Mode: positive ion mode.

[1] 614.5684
msms = [(102.0532, 18), (128.1044, 15), (134.0264, 15), (137.1073, 17), (164.0496, 14), (264.2675, 100, "C18H34N+"), (266.2860, 14), (292.2996, 69, "C20H38N+"), (313.2732, 62, "C19H37O3+"), (341.3057, 28, "C21H41O3+"), (346.9068, 16), (368.3531, 18, "C23H46NO2+"), (551.5905, 20), (579.5400, 24)]
Which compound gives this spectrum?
Composition C37H76NO5+; not identified further. Likely class: Glycerolipids. Confidence 0.94. It comes off at 63.3 min.

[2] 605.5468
msms = [(95.0852, 50, "C7H11+"), (97.1008, 27, "C7H13+"), (109.1010, 35, "C8H13+"), (111.1166, 14, "C8H15+"), (121.1011, 16, "C9H13+"), (123.1167, 18, "C9H15+"), (135.1167, 16, "C10H15+"), (137.1324, 9, "C10H17+"), (149.1324, 9, "C11H17+"), (151.1480, 6, "C11H19+"), (247.2417, 8, "C18H31+"), (265.2525, 17, "C18H33O+"), (267.2682, 7, "C18H35O+"), (605.5499, 100, "C39H73O4+ precursor")]
Best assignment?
Likely formula C39H74O5 ([M+H-H2O]+, ion C39H73O4+). Likely class: Glycerolipids. Confidence 0.95. It comes off at 63.5 min.

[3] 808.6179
msms = [(91.0538, 36, "C7H7+"), (93.0695, 30, "C7H9+"), (95.0852, 34, "C7H11+"), (105.0696, 30, "C8H9+"), (107.0852, 21, "C8H11+"), (119.0853, 41, "C9H11+"), (121.1010, 26, "C9H13+"), (129.0545, 30, "C6H9O3+"), (133.1010, 29, "C10H13+"), (184.0731, 72, "C5H15NO4P+"), (203.1791, 27, "C15H23+"), (350.3778, 100, "C24H48N+"), (361.2733, 55, "C23H37O3+"), (448.3547, 44, "C24H51NO4P+")]
Best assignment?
Composition C47H87NO7P+; not identified further. Likely class: Glycerophospholipids. Confidence 0.99. It comes off at 63.5 min.

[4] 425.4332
msms = [(95.0852, 26, "C7H11+"), (97.1008, 35, "C7H13+"), (103.0750, 49, "C5H11O2+"), (109.1009, 20, "C8H13+"), (117.0908, 23, "C6H13O2+"), (121.1010, 23, "C9H13+"), (125.0959, 24, "C8H13O+"), (135.1167, 31, "C10H15+"), (139.1116, 29, "C9H15O+"), (149.1324, 29, "C11H17+"), (153.1274, 22, "C10H17O+"), (163.1480, 23, "C12H19+"), (167.1429, 17, "C11H19O+"), (425.4347, 100, "C28H57O2+ precursor")]
What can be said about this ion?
Composition C28H57O2+; not identified further. Confidence 0.98. It comes off at 63.8 min.

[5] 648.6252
msms = [(95.0851, 9, "C7H11+"), (109.1009, 8, "C8H13+"), (111.1166, 5, "C8H15+"), (136.8714, 4), (252.2688, 9, "C17H34N+"), (264.2680, 100, "C18H34N+"), (266.2835, 17, "C18H36N+"), (282.2791, 19, "C18H36NO+"), (284.9052, 4), (380.6811, 4), (383.3633, 4), (395.8349, 4), (592.4847, 4), (630.6062, 7)]
Identity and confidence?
ceramide; Cer 18:1;O2/24:1; C42H81NO3; [M+H]+. Double-bond positions are not determined. It comes off at 63.8 min.

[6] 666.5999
msms = [(95.0848, 9, "C7H11+"), (264.2683, 13, "C18H34N+"), (282.2794, 20, "C18H36NO+"), (284.2932, 9), (311.2939, 100, "C20H39O2+"), (341.3044, 49, "C21H41O3+"), (365.3043, 40, "C23H41O3+"), (497.2721, 17), (498.2755, 13), (553.3326, 8), (554.3367, 12), (630.6214, 10), (631.5648, 13, "C41H75O4+ (loss of H2O + NH3)"), (648.6265, 100)]
Identity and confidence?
diacylglycerol; DG 18:0_20:2; C41H76O5; [M+NH4]+. It comes off at 63.9 min.

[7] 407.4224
msms = [(95.0851, 100, "C7H11+"), (97.1008, 69, "C7H13+"), (99.0798, 8, "C6H11O+"), (109.1009, 68, "C8H13+"), (111.1165, 40, "C8H15+"), (121.1011, 5, "C9H13+"), (123.1167, 41, "C9H15+"), (125.1323, 10, "C9H17+"), (137.1325, 20, "C10H17+"), (151.1475, 6, "C11H19+"), (308.3304, 3), (388.4021, 8), (389.4114, 8), (407.4236, 23, "C28H55O+ precursor")]
Best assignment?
Likely formula C28H54O ([M+H]+, ion C28H55O+). Confidence 0.86. It comes off at 64.0 min.

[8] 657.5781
msms = [(131.0854, 6, "C10H11+"), (145.1011, 6, "C11H13+"), (159.1167, 7, "C12H15+"), (173.1324, 8, "C13H17+"), (187.1480, 7, "C14H19+"), (201.1636, 20, "C15H21+"), (215.1792, 18, "C16H23+"), (229.1949, 6, "C17H25+"), (295.2417, 21, "C22H31+"), (313.2524, 100, "C22H33O+"), (331.2629, 11, "C22H35O2+"), (387.2891, 30, "C25H39O3+"), (389.3045, 8, "C25H41O3+"), (657.5777, 68, "C43H77O4+ precursor")]
What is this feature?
Composition C43H77O4+; not identified further. Likely class: Glycerolipids. Confidence 1.00. It comes off at 64.1 min.

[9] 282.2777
msms = [(95.0852, 16, "C7H11+"), (97.1008, 26, "C7H13+"), (100.0754, 11, "C5H10NO+"), (109.1009, 13, "C8H13+"), (111.1166, 18, "C8H15+"), (114.0912, 18, "C6H12NO+"), (121.1011, 13, "C9H13+"), (128.1068, 15, "C7H14NO+"), (135.1167, 21, "C10H15+"), (149.1324, 19, "C11H17+"), (163.1480, 12), (247.2418, 46, "C18H31+ (loss of H2O + NH3)"), (265.2524, 37, "C18H33O+ (loss of NH3)"), (282.2787, 100, "C18H36NO+ precursor")]
What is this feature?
FA 18:1 amide, C18H35NO, [M+H]+ (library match). Double-bond position and branching are not determined. Class: fatty acid amide. It comes off at 64.3 min.

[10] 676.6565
msms = [(95.0852, 1), (97.1008, 1), (109.1009, 1), (121.1011, 2), (135.1167, 2), (280.2997, 27, "C19H38N+"), (292.2995, 100, "C20H38N+"), (293.3029, 2), (310.3102, 22, "C20H40NO+"), (366.3730, 1), (384.3833, 2), (646.6490, 1), (658.6489, 6, "C44H84NO2+ (loss of H2O)")]
What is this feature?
Likely formula C44H85NO3 ([M+H]+, ion C44H86NO3+). Likely class: Sphingolipids. Confidence 0.99. It comes off at 64.5 min.

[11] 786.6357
msms = [(95.0853, 4), (97.1009, 3), (109.1010, 3), (184.0732, 57, "C5H15NO4P+"), (294.3154, 7, "C20H40N+"), (313.2734, 22, "C19H37O3+"), (321.3151, 4), (364.2610, 3), (367.3204, 20, "C23H43O3+"), (392.2923, 16, "C20H43NO4P+"), (395.3515, 100, "C25H47O3+"), (420.3234, 4), (423.3830, 22, "C27H51O3+"), (474.3705, 4, "C26H53NO4P+")]
Which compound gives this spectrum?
Composition C45H89NO7P+; not identified further. Likely class: Glycerophospholipids. Confidence 1.00. It comes off at 64.9 min.

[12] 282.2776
msms = [(95.0852, 8, "C7H11+"), (97.1009, 13, "C7H13+"), (109.1010, 7, "C8H13+"), (111.1166, 10, "C8H15+"), (114.0912, 10, "C6H12NO+"), (121.1011, 7, "C9H13+"), (128.1069, 9, "C7H14NO+"), (135.1167, 11, "C10H15+"), (142.1226, 6, "C8H16NO+"), (149.1324, 10, "C11H17+"), (163.1481, 7), (247.2419, 35, "C18H31+ (loss of H2O + NH3)"), (265.2525, 32, "C18H33O+ (loss of NH3)"), (282.2788, 100, "C18H36NO+ precursor")]
Identity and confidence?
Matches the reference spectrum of FA 18:1 amide: C18H35NO, ion [M+H]+. The chain is known only by its carbons and double bonds. Compound class: fatty acid amide. It comes off at 65.4 min.

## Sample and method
Species: Homo sapiens
Mass spectrometer: LTQ Orbitrap Velos
Material: Calu-3 2B4 cells
Time: 3 hours
Treatment: MERS-CoV delta35 mutant infection
Method: lipidomics, positive mode
Title: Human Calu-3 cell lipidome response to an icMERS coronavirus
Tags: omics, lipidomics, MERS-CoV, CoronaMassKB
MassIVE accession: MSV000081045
